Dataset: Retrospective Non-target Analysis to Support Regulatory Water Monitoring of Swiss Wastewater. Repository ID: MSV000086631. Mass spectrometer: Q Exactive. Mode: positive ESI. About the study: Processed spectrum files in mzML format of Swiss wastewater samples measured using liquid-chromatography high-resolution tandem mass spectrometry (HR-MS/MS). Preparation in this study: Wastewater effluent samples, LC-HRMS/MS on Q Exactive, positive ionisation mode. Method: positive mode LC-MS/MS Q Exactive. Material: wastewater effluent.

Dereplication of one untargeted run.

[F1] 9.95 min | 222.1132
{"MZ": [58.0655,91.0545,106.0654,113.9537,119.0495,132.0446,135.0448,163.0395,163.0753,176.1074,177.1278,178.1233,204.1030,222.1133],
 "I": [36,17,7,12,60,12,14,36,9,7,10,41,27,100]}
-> Composition C12H16NO3+; not identified further.

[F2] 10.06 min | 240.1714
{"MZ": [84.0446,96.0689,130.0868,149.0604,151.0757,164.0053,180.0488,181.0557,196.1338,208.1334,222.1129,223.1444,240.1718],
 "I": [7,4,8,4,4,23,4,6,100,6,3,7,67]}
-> Fragments: 223.1444 C12H19N2O2+, 196.1338 C11H18NO2+, 151.0757 C9H11O2+, 130.0868 C6H12NO2+, 84.0446 C4H6NO+. Composition C12H22N3O2+; not identified further.

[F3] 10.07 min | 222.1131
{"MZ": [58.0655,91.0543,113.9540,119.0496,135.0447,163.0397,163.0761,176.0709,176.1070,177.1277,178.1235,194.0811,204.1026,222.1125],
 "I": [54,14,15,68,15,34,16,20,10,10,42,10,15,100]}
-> Composition C12H16NO3+; not identified further.

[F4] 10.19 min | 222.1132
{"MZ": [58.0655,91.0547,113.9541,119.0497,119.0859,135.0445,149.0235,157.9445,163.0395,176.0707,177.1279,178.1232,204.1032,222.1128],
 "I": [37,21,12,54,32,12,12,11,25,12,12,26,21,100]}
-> Composition C12H16NO3+; not identified further.

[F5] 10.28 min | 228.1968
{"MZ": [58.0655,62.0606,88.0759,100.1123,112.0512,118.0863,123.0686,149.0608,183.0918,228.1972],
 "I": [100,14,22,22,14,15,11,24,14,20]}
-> Fragments: 100.1123 C6H14N+, 88.0759 C4H10NO+, 58.0655 C3H8N+. Composition C13H26NO2+; not identified further.

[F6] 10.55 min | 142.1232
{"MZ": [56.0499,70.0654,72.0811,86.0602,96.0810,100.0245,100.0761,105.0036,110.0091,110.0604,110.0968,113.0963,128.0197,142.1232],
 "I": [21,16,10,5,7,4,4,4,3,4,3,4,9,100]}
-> Peaks explained: 96.0810 C6H10N+, 72.0811 C4H10N+, 70.0654 C4H8N+, 56.0499 C3H6N+. Composition C8H16NO+; not identified further.

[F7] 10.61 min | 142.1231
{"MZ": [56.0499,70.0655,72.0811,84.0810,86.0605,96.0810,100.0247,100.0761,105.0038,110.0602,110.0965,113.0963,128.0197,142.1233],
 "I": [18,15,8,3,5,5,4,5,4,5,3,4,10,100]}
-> Composition C8H16NO+; not identified further.

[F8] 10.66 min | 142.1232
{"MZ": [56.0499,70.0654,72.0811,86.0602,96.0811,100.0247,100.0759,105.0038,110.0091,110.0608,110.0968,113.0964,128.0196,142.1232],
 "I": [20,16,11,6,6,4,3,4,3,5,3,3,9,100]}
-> Composition C8H16NO+; not identified further.

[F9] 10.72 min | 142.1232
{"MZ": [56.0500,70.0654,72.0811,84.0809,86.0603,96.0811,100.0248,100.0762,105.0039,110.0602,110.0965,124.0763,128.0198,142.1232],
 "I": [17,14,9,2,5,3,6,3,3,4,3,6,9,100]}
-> Composition C8H16NO+; not identified further.

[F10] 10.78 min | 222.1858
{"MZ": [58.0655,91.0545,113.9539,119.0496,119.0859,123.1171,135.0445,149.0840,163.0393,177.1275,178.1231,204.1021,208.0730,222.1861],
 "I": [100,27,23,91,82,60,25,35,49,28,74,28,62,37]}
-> Peaks explained: 119.0496 C8H7O+, 58.0655 C3H8N+. Composition C14H24NO+; not identified further.

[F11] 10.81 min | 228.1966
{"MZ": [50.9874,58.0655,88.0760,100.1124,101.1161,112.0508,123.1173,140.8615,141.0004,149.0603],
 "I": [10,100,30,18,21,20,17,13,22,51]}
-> Composition C13H26NO2+; not identified further.

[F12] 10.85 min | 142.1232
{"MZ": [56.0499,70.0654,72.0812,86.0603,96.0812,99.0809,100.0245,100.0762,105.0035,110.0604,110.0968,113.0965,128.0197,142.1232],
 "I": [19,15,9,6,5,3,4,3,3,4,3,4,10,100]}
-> Composition C8H16NO+; not identified further.

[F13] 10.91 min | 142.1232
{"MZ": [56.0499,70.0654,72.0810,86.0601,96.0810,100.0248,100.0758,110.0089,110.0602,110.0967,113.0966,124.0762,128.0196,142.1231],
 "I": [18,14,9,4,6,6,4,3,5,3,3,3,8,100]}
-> Composition C8H16NO+; not identified further.

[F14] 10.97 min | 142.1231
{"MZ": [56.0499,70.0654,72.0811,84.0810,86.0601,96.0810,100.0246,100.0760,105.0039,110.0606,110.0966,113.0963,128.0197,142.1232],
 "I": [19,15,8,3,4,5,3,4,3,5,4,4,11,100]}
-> Peaks explained: 100.0760 C5H10NO+, 96.0810 C6H10N+, 86.0601 C4H8NO+, 72.0811 C4H10N+, 70.0654 C4H8N+, 56.0499 C3H6N+. Composition C8H16NO+; not identified further.

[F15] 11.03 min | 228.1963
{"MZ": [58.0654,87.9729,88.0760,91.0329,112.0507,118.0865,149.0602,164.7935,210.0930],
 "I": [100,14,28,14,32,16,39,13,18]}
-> Composition C13H26NO2+; not identified further.

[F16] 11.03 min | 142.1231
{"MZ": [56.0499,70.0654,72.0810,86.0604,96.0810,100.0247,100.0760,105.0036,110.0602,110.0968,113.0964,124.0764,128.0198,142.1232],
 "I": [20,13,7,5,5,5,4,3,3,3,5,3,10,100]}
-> Composition C8H16NO+; not identified further.

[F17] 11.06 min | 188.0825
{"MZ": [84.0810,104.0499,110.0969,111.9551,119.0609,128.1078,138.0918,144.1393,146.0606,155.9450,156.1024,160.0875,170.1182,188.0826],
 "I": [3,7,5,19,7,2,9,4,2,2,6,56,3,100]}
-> Fragments: 160.0875 C9H10N3+, 104.0499 C7H6N+. Likely formula C10H9N3O ([M+H]+, ion C10H10N3O+).
Ranked candidates for C10H9N3O [M+H]+: 0.11 Metamitron-desamino, Cc1nnc(-c2ccccc2)c(=O)[nH]1 | 0.89 none of these

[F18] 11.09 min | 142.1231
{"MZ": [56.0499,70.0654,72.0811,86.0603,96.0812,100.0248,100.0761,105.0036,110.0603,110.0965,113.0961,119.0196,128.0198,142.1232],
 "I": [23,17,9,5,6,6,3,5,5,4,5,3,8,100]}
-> Composition C8H16NO+; not identified further.

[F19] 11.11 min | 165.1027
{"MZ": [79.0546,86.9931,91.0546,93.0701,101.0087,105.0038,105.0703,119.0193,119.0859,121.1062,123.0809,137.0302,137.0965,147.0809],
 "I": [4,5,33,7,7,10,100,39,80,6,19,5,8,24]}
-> Composition C9H13N2O+; not identified further. Likely class: Benzene and substituted derivatives.

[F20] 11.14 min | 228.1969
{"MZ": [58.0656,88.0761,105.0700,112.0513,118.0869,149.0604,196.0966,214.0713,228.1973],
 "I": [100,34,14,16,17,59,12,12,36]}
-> Peaks explained: 88.0761 C4H10NO+, 58.0656 C3H8N+. Composition C13H26NO2+; not identified further.

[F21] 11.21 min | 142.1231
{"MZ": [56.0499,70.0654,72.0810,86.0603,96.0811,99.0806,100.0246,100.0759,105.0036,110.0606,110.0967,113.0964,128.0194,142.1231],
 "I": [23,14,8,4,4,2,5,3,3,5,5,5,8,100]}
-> Composition C8H16NO+; not identified further.

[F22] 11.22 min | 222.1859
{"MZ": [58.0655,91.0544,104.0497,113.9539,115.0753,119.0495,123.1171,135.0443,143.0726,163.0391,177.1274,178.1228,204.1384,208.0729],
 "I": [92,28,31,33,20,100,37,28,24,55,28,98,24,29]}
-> Composition C14H24NO+; not identified further.

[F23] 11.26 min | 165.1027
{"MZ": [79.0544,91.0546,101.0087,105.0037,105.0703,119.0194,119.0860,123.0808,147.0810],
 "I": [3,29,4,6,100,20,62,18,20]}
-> Composition C9H13N2O+; not identified further. Likely class: Benzene and substituted derivatives.

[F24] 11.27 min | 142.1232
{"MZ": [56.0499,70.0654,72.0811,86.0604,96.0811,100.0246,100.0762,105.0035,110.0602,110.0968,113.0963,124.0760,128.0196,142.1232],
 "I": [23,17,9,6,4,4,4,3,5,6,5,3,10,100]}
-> Composition C8H16NO+; not identified further.

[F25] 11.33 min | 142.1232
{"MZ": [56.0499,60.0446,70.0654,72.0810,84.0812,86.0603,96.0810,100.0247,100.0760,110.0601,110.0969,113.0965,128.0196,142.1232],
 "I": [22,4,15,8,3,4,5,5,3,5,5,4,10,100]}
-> Composition C8H16NO+; not identified further.

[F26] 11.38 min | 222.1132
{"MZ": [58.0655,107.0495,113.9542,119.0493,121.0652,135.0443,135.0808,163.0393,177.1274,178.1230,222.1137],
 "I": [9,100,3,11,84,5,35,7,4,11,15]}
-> Fragments: 121.0652 C8H9O+, 107.0495 C7H7O+. Likely formula C12H15NO3 ([M+H]+, ion C12H16NO3+).

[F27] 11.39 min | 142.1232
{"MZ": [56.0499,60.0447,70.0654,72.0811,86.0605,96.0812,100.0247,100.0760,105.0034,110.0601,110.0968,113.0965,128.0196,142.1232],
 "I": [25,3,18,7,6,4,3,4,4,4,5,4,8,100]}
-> Peaks explained: 110.0968 C7H12N+, 100.0760 C5H10NO+, 86.0605 C4H8NO+, 72.0811 C4H10N+, 70.0654 C4H8N+, 56.0499 C3H6N+. Composition C8H16NO+; not identified further.

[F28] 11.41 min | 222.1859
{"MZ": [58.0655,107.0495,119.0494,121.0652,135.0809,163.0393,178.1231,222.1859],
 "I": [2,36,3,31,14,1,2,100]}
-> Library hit: Tapentadol; C14H23NO; [M+H]+; CCC(c1cccc(O)c1)C(C)CN(C)C.

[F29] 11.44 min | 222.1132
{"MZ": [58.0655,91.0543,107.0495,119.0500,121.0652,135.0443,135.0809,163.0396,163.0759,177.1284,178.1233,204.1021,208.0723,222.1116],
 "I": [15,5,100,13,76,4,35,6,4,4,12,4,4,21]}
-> Peaks explained: 121.0652 C8H9O+, 107.0495 C7H7O+. Likely formula C12H15NO3 ([M+H]+, ion C12H16NO3+).

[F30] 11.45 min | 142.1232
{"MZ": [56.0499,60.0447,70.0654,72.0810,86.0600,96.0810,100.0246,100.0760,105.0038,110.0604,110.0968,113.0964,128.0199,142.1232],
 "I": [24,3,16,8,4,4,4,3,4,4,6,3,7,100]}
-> Composition C8H16NO+; not identified further.

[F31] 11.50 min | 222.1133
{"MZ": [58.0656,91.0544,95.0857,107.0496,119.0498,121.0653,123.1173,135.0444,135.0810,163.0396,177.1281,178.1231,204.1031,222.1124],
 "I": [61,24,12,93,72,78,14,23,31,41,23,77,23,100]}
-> Main product ions: 178.1231 C11H16NO+, 163.0396 C9H7O3+, 121.0653 C8H9O+, 119.0498 C8H7O+, 107.0496 C7H7O+, 58.0656 C3H8N+. Composition C12H16NO3+; not identified further.

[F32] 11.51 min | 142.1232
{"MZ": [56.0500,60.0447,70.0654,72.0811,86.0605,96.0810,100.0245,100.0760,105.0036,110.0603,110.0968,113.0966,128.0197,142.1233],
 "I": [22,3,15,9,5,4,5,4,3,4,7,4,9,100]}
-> Composition C8H16NO+; not identified further.

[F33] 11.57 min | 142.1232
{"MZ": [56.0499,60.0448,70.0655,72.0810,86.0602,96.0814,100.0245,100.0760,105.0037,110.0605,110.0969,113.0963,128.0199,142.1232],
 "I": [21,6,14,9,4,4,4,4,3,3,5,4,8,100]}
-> Composition C8H16NO+; not identified further.
